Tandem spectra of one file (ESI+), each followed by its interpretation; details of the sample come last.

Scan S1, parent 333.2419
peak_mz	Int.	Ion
69.0699	999	C5H9+
149.1323	966	C11H17+
315.2313	826	C21H31O2+ (H2O lost)
191.1065	383	C12H15O2+
83.0854	339	C6H11+
95.0854	309	C7H11+
93.0698	287	C7H9+
107.0854	273	C8H11+
57.0701	241	C4H9+
219.2104	238
125.1324	210
121.1010	201	C9H13+
81.0698	200	C6H9+
245.1534	195	C16H21O2+ (C5H12O lost)
135.1167	167	C10H15+
147.1166	164	C11H15+
163.1478	163	C12H19+
109.1011	146	C8H13+
173.0959	114
145.1010	113	C11H13+
123.1166	110	C9H15+
316.2348	106
231.1377	96	C15H19O2+
67.0543	95	C5H7+
71.0855	89	C5H11+
199.1480	79
227.1428	79
131.0855	76	C10H11+
Call: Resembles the [M+H-H2O]+ spectrum of FA 20:3 (m/z 289.2526); the precursor differs by +CO2. That gives C21H33O3+. The scaffold is a hypothesis. RT = 7.6 min

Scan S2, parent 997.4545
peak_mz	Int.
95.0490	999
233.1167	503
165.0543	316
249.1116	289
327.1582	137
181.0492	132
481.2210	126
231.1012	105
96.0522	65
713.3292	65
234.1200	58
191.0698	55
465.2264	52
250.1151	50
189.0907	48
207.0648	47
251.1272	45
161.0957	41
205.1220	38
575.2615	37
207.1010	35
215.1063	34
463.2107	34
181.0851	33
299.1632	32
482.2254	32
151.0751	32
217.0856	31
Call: No annotation. RT = 7.7 min

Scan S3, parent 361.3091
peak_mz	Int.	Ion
95.0854	999	C7H11+
81.0698	973	C6H9+
109.1011	904	C8H13+
67.0543	693	C5H7+
361.3097	559	C24H41O2+ precursor
123.1167	468	C9H15+
343.2985	172	C24H39O+ (H2O lost)
135.1168	143	C10H15+
69.0699	140	C5H9+
121.1010	136	C9H13+
137.1324	131	C10H17+
83.0854	116	C6H11+
95.0491	105	C6H7O+
93.0699	100	C7H9+
107.0855	96	C8H11+
149.1321	88	C11H17+
97.1011	86	C7H13+
133.1009	65	C10H13+
119.0856	65	C9H11+
55.0544	64	C4H7+
79.0541	60	C6H7+
82.0731	51
163.1480	50	C12H19+
147.1166	49	C11H15+
145.1008	47	C11H13+
96.0886	45
110.1044	44
105.0698	42	C8H9+
Call: Composition C24H41O2+; not identified further. RT = 7.7 min

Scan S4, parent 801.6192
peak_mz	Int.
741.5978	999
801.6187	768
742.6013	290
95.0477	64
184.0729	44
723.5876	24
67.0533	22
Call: Not annotated. RT = 7.7 min

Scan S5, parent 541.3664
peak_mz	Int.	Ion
411.3029	999	C23H43N2O2S+
149.0740	973	C5H13N2OS+
523.3555	468	C29H51N2O4S+ (H2O lost)
334.2730	420	C21H36NO2+
170.1535	324	C10H20NO+
132.0475	212	C5H10NOS+
102.0370	188	C4H8NS+
131.0635	173	C5H11N2S+
261.1263	161
72.0443	122	C3H6NO+
78.0371	121	C2H8NS+
81.0697	119	C6H9+
412.3059	111
95.0854	108	C7H11+
292.2626	88	C19H34NO+
114.0370	87	C5H8NS+
524.3586	75
317.2458	74
184.0730	69
67.0542	68	C5H7+
142.0860	62	C7H12NO2+
109.1010	61	C8H13+
184.0966	58	C9H14NO3+
159.0584	56	C6H11N2OS+
120.0476	54	C4H10NOS+
123.1166	49	C9H15+
263.2364	45	C18H31O+
316.2626	39
Call: C29H53N2O5S+; most likely C29H52N2O5S as [M+H]+. No structure assigned. Likely class: Fatty Acyls. RT = 7.7 min.
Ranked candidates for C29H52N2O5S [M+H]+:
  CCCCCC=CCC=CCCCCCCCC(=O)SCCNC(=O)CCNC(=O)C(O)C(C)(C)CO (in silico): 21%
  not listed: 79%

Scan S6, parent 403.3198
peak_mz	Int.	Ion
403.3199	999	C26H43O3+ precursor
121.1010	586	C9H13+
135.1166	560	C10H15+
81.0698	549	C6H9+
95.0854	545	C7H11+
107.0853	409	C8H11+
109.1010	406	C8H13+
93.0697	397	C7H9+
67.0542	376	C5H7+
149.1322	320	C11H17+
133.1009	310	C10H13+
147.1165	289	C11H15+
161.1322	233	C12H17+
119.0853	220	C9H11+
123.1166	200	C9H15+
79.0541	194	C6H7+
385.3092	192	C26H41O2+ (H2O lost)
145.1009	180	C11H13+
175.1477	175	C13H19+
105.0697	174	C8H9+
189.1635	161	C14H21+
159.1165	158	C12H15+
131.0853	154	C10H11+
173.1322	143	C13H17+
91.0541	137	C7H7+
203.1792	107	C15H23+
187.1479	104	C14H19+
163.1479	101	C12H19+
Call: Composition C26H43O3+; not identified further. RT = 7.8 min

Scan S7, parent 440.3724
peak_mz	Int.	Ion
69.0699	999	C5H9+
95.0490	780	C6H7O+
83.0854	765	C6H11+
85.0647	754	C5H9O+
95.0854	702	C7H11+
81.0698	600	C6H9+
109.1010	532	C8H13+
67.0542	477	C5H7+
121.1011	406	C9H13+
107.0854	404	C8H11+
395.3175	390
340.3202	385	C21H42NO2+
113.0595	377	C6H9O2+
135.1166	348	C10H15+
359.2935	302	C24H39O2+ (C2H11NO2 lost)
93.0698	298	C7H9+
133.1009	296	C10H13+
301.2148	292
55.0545	284	C4H7+
377.3050	278	C24H41O3+ (C2H9NO lost)
123.1165	275	C9H15+
173.0959	267	C12H13O+
283.2630	255	C18H35O2+
423.2770	254
57.0701	246	C4H9+
149.1323	241	C11H17+
97.1009	214	C7H13+
59.0492	209	C3H7O+
Call: Composition C26H50NO4+; not identified further. RT = 7.8 min

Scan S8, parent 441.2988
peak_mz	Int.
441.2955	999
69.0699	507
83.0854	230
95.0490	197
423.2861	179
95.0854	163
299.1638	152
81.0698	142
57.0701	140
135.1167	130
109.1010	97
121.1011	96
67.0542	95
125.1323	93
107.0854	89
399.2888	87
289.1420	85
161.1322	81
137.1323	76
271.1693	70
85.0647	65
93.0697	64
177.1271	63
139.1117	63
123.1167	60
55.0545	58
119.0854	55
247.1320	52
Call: Not annotated. RT = 7.8 min

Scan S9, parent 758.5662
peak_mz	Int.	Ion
184.0729	999	C5H15NO4P+
86.0962	103	C5H12N+
95.0489	100	C6H7O+
124.9996	41	C2H6O4P+
67.0542	39
185.0764	29
60.0809	22
Call: phosphatidylcholine; PC 34:2; C42H80NO8P; [M+H]+. RT = 7.8 min

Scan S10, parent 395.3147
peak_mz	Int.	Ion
81.0698	999	C6H9+
69.0699	748	C5H9+
95.0854	617	C7H11+
121.1010	454	C9H13+
83.0854	379	C6H11+
135.1166	356	C10H15+
359.2937	340	C24H39O2+ (2 H2O lost)
93.0697	316	C7H9+
109.1010	296	C8H13+
263.2002	292	C17H27O2+
107.0854	288	C8H11+
67.0542	274	C5H7+
97.1011	224	C7H13+
133.1010	206	C10H13+
119.0854	204	C9H11+
79.0541	190	C6H7+
147.1165	185	C11H15+
123.1166	156	C9H15+
57.0701	152	C4H9+
335.2943	151	C22H39O2+ (C2H4O2 lost)
149.1322	136	C11H17+
161.1322	135
105.0697	124	C8H9+
341.2829	120
145.1009	116	C11H13+
377.3069	116
55.0544	112	C4H7+
159.1166	96	C12H15+
Call: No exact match. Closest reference: FA 20:3 ([M+H]+ 307.2632), shifted by +88.0524 (+C4H8O2). So [M+H]+ of C24H42O4. The scaffold is a hypothesis. RT = 7.9 min

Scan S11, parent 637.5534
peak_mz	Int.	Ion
95.0854	999	C7H11+
109.1010	969	C8H13+
121.1010	865	C9H13+
135.1166	797	C10H15+
81.0698	706	C6H9+
149.1323	614	C11H17+
107.0854	590	C8H11+
163.1479	505	C12H19+
123.1166	493	C9H15+
161.1323	457	C12H17+
147.1166	420	C11H15+
189.1635	395	C14H21+
133.1010	387	C10H13+
93.0698	380	C7H9+
127.1116	380	C8H15O+
153.1272	373	C10H17O+
175.1479	366	C13H19+
119.0854	356	C9H11+
203.1792	334	C15H23+
173.1322	265	C13H17+
159.1166	256	C12H15+
177.1635	246	C13H21+
105.0697	226	C8H9+
619.5435	207	C43H71O2+ (H2O lost)
95.0490	201	C6H7O+
67.0543	197	C5H7+
229.1947	193	C17H25+
217.1947	192	C16H25+
Call: Formula only (level 4): C43H72O3, [M+H]+. RT = 7.9 min

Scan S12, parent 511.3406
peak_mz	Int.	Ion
95.0490	999	C6H7O+
67.0543	345	C5H7+
493.3303	295	C32H45O4+ (H2O lost)
81.0698	243	C6H9+
184.1694	230
95.0854	207	C7H11+
475.3197	207	C32H43O3+ (2 H2O lost)
465.3352	187	C31H45O3+ (CH2O2 lost)
69.0699	144	C5H9+
511.3432	138	C32H47O5+ precursor
156.1381	132
425.2679	128	C27H37O4+ (C5H10O lost)
407.2569	121	C27H35O3+
397.2730	110	C26H37O3+
109.1011	97	C8H13+
368.3510	92
107.0854	89	C8H11+
447.3242	88	C31H43O2+ (CH2O2 + H2O lost)
93.0698	83	C7H9+
121.1011	83	C9H13+
139.1115	76	C9H15O+
83.0854	76	C6H11+
119.0853	69	C9H11+
169.0495	68	C8H9O4+
379.2622	66	C26H35O2+
483.3470	65	C31H47O4+ (CO lost)
105.0698	64	C8H9+
133.1010	63	C10H13+
Call: Composition C32H47O5+; not identified further. RT = 8.0 min

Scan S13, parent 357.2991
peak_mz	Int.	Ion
121.1010	999	C9H13+
265.2522	946	C18H33O+ (C3H8O3 lost)
95.0854	917	C7H11+
69.0699	849	C5H9+
135.1166	810	C10H15+
247.2416	797	C18H31+
339.2885	790	C21H39O3+ (H2O lost)
81.0698	772	C6H9+
316.2346	767
83.0854	738	C6H11+
315.2311	727
109.1010	615	C8H13+
97.1010	566	C7H13+
67.0542	484	C5H7+
57.0701	419	C4H9+
107.0854	391	C8H11+
149.1323	389	C11H17+
93.0698	347	C7H9+
71.0855	264	C5H11+
55.0545	241	C4H7+
111.1166	238	C8H15+
97.0647	230	C6H9O+
123.1166	221	C9H15+
163.1480	196	C12H19+
85.1010	178	C6H13+
79.0541	176	C6H7+
214.1070	175
111.0802	147	C7H11O+
Call: Lipid MG 18:1 (C21H40O4, [M+H]+); chains and positions are not fixed. RT = 8.0 min

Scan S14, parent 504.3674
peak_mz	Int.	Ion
315.2312	999	C21H31O2+
149.1323	270	C11H17+
333.2417	226	C21H33O3+
69.0699	221	C5H9+
191.1064	142	C12H15O2+
316.2346	128
83.0854	93	C6H11+
219.2103	85	C16H27+
125.1323	82	C9H17+
95.0854	79	C7H11+
245.1532	65	C16H21O2+
81.0698	56	C6H9+
93.0698	54	C7H9+
107.0854	54	C8H11+
57.0701	53	C4H9+
147.1166	47	C11H15+
121.1009	46	C9H13+
163.1478	44	C12H19+
135.1166	43	C10H15+
109.1010	42	C8H13+
231.1377	36
145.1008	34
123.1166	34
199.1477	33
67.0542	33
95.0490	30
173.0957	29
97.1010	27
Call: Composition C30H50NO5+; not identified further. RT = 8.0 min

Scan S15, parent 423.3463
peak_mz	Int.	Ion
81.0698	999	C6H9+
95.0854	706	C7H11+
121.1010	610	C9H13+
135.1167	595	C10H15+
107.0854	527	C8H11+
67.0543	440	C5H7+
149.1323	414	C11H17+
109.1011	413	C8H13+
93.0698	399	C7H9+
97.1011	312	C7H13+
69.0699	284	C5H9+
125.0959	280	C8H13O+
79.0542	275	C6H7+
55.0545	239	C4H7+
387.3248	237	C26H43O2+ (2 H2O lost)
405.3353	227	C26H45O3+ (H2O lost)
133.1010	215	C10H13+
83.0854	214	C6H11+
119.0854	197	C9H11+
123.1167	190	C9H15+
147.1166	173	C11H15+
163.1479	170	C12H19+
105.0698	151	C8H9+
161.1323	120	C12H17+
91.0541	118	C7H7+
145.1010	114	C11H13+
131.0854	108	C10H11+
175.1479	96	C13H19+
Call: Composition C26H47O4+; not identified further. RT = 8.1 min

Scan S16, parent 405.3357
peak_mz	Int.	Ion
405.3357	999	C26H45O3+ precursor
135.1166	641	C10H15+
149.1322	562	C11H17+
121.1010	542	C9H13+
81.0698	486	C6H9+
95.0854	470	C7H11+
93.0697	454	C7H9+
107.0853	405	C8H11+
133.1010	292	C10H13+
109.1010	278	C8H13+
67.0543	269	C5H7+
387.3248	234	C26H43O2+ (H2O lost)
163.1478	224	C12H19+
79.0541	197	C6H7+
147.1166	161	C11H15+
69.0699	159	C5H9+
119.0853	157	C9H11+
105.0697	150	C8H9+
123.1166	139	C9H15+
83.0854	127	C6H11+
161.1321	111	C12H17+
159.1165	103	C12H15+
369.3141	94	C26H41O+ (2 H2O lost)
91.0540	94	C7H7+
173.1322	92	C13H17+
97.1011	87	C7H13+
177.1635	76	C13H21+
55.0544	76	C4H7+
Call: Composition C26H45O3+; not identified further. Co-elutes with S15, which gives this ion as a fragment: possibly formed in the source. RT = 8.1 min

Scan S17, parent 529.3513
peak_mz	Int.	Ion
95.0490	999	C6H7O+
67.0543	252	C5H7+
249.1116	166	C14H17O4+
501.3567	121	C31H49O5+ (CO lost)
72.0807	109
81.0698	100	C6H9+
493.3309	100	C32H45O4+ (2 H2O lost)
475.3195	91	C32H43O3+ (3 H2O lost)
95.0853	87	C7H11+
529.3472	67	C32H49O6+ precursor
69.0699	66	C5H9+
181.0493	62	C9H9O4+
83.0854	52	C6H11+
511.3412	47	C32H47O5+ (H2O lost)
109.1010	47	C8H13+
163.1115	42	C11H15O+
133.1010	39
465.3365	38
119.0853	36
107.0853	35
153.0545	35
93.0697	35
397.2722	35
86.0962	34
483.3460	33
83.0126	32
96.0523	31
97.1011	31
Call: Composition C32H49O6+; not identified further. RT = 8.1 min

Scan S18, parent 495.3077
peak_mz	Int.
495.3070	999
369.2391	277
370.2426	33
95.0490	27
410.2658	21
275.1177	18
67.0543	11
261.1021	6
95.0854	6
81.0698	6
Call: No confident match or formula. RT = 8.2 min

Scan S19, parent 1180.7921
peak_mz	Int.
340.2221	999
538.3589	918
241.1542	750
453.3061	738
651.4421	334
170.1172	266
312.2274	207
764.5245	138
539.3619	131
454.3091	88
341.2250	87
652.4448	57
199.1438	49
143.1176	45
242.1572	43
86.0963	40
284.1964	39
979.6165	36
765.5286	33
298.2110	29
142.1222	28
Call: No annotation. RT = 8.3 min

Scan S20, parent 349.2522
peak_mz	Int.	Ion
349.2515	999	C25H33O+ precursor
267.1740	457	C19H23O+ (C6H10 lost)
294.1972	317	C21H26O+•
291.2103	166	C22H27+ (C3H6O lost)
239.1791	159	C18H23+
107.0854	136	C8H11+
183.1166	96	C14H15+
241.1584	84	C17H21O+
109.1011	74	C8H13+
95.0854	74	C7H11+
223.1477	73	C17H19+
249.1636	71	C19H21+
197.1322	66	C15H17+
209.1320	65	C16H17+
81.0698	63	C6H9+
195.1168	55	C15H15+
135.1166	53	C10H15+
159.1166	52	C12H15+
97.0647	51	C6H9O+
121.1010	51	C9H13+
268.1776	48
227.1427	47	C16H19O+
295.2011	41
213.1273	40	C15H17O+
181.1009	40	C14H13+
67.0543	38	C5H7+
225.1275	37	C16H17O+
93.0698	36	C7H9+
Call: Best ion formula, uncertain: C25H33O+. RT = 8.4 min

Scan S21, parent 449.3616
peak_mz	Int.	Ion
81.0698	999	C6H9+
95.0854	709	C7H11+
121.1010	641	C9H13+
107.0854	568	C8H11+
135.1166	500	C10H15+
67.0542	462	C5H7+
93.0698	423	C7H9+
109.1010	385	C8H13+
79.0541	340	C6H7+
97.1011	319
125.0959	303
149.1322	277	C11H17+
133.1010	270	C10H13+
147.1166	247	C11H15+
161.1322	235	C12H17+
119.0854	233	C9H11+
55.0545	219	C4H7+
105.0697	199	C8H9+
145.1009	184	C11H13+
131.0853	177	C10H11+
175.1479	170	C13H19+
123.1166	159	C9H15+
91.0541	152	C7H7+
159.1166	146	C12H15+
69.0698	139	C5H9+
431.3510	137
83.0854	130	C6H11+
173.1322	127	C13H17+
Call: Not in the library, but it fragments like Panaxatriol (CC1(C)CCCC(C)(C2CCC3(C)C2C(O)CC2C4(C)CCC(O)C(C)(C)C4C(O)CC23C)O1) offset by -28.0313 = -C2H4. So [M+H]+ of C28H48O4. Treat the relationship as a lead only. RT = 8.4 min

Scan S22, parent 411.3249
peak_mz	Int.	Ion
191.1063	999	C12H15O2+
173.0957	539	C12H13O+
411.3247	455	C28H43O2+ precursor
69.0698	326	C5H9+
393.3143	288	C28H41O+ (H2O lost)
175.1114	244	C12H15O+
215.1425	99	C15H19O+
83.0854	90	C6H11+
214.1070	79
213.1270	73	C15H17O+
192.1097	72
57.0701	57	C4H9+
182.1172	54
394.3178	50
109.1010	49	C8H13+
81.0697	47	C6H9+
174.0992	38
95.0853	37
107.0853	37
187.1115	34
231.1378	33
267.1741	31
323.2359	31
123.1166	29
201.1270	28
125.1322	26
189.0909	24
135.1166	23
Call: Composition C28H43O2+; not identified further. RT = 8.5 min

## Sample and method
Study organism: Alternaria
Instrument: Q Exactive
Study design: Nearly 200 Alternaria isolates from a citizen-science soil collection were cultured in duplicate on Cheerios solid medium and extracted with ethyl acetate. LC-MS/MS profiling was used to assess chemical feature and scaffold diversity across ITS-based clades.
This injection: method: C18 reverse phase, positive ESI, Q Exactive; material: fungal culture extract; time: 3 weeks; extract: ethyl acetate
Title: Chemical and Genetic Fungal Diversity
Repository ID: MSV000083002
